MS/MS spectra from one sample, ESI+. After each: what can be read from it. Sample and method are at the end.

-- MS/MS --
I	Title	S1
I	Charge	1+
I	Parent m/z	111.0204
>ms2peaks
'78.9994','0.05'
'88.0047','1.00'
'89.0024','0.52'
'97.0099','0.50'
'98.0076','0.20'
Unknown. Elutes at 448 s.

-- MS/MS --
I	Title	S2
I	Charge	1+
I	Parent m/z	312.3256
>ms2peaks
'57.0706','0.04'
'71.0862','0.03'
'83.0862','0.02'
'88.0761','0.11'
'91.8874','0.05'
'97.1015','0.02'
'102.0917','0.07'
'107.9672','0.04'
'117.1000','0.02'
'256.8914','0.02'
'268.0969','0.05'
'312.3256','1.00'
Ion C20H42NO+, likely [M+H]+ of C20H41NO; structure open. Elutes at 454 s.
Peak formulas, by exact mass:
57.0706: C4H9+
71.0862: C5H11+
83.0862: C6H11+
88.0761: C4H10NO+
97.1015: C7H13+
102.0917: C5H12NO+
312.3256: C20H42NO+ (precursor)
Ranked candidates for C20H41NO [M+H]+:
4-hexadecylmorpholine, CCCCCCCCCCCCCCCCN1CCOCC1: 46%
Icosanamide, CCCCCCCCCCCCCCCCCCCC(N)=O: 25%
other: 29%

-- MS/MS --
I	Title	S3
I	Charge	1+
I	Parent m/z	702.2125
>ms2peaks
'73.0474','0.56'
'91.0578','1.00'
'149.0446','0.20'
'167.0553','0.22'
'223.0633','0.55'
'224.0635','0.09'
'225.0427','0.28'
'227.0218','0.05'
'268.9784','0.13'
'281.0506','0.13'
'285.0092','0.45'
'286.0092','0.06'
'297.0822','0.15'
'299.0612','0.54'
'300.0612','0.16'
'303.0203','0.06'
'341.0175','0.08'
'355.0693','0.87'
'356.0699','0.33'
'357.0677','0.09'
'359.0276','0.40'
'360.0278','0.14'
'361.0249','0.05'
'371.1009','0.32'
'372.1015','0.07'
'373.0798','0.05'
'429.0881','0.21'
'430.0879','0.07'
Unknown. Elutes at 457 s.

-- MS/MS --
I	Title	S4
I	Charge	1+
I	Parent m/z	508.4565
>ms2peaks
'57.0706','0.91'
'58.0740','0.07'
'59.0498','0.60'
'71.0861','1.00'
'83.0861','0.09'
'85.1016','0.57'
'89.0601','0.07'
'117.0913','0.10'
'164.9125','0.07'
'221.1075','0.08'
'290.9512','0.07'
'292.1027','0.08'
Ion C28H62NO6+, likely [M+NH4]+ of C28H58O6; structure open. Elutes at 458 s.
Peak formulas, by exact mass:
57.0706: C4H9+
59.0498: C3H7O+
71.0861: C5H11+
83.0861: C6H11+
85.1016: C6H13+
117.0913: C6H13O2+
Ranked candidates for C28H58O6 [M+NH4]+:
CCCCCCCCCCCCCOCC(C)OCC(C)OCC(C)OCC(C)OCC(C)O (in silico): 9%
CCCCCCCCCCCCCCCCOCC(C)OCC(C)OCCOCCOCCO (in silico): 4%
other: 87%

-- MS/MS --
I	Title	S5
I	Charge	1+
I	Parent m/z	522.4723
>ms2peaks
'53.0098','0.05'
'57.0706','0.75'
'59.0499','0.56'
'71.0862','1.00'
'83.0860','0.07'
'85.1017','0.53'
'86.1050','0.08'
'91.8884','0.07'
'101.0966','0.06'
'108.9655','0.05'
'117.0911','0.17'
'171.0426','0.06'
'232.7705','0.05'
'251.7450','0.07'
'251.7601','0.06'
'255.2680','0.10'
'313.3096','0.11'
Ion C29H64NO6+, likely [M+NH4]+ of C29H60O6; structure open. Likely class: Organooxygen compounds. Elutes at 469 s.
Peak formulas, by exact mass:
57.0706: C4H9+
59.0499: C3H7O+
71.0862: C5H11+
83.0860: C6H11+
85.1017: C6H13+
101.0966: C6H13O+
117.0911: C6H13O2+
255.2680: C17H35O+
Ranked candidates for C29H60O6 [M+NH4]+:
CCCCCCCCCCCCCCOCC(C)OCC(C)OCC(C)OCC(C)OCC(C)O (in silico): 15%
other: 85%

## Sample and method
MS platform: Q Exactive
Study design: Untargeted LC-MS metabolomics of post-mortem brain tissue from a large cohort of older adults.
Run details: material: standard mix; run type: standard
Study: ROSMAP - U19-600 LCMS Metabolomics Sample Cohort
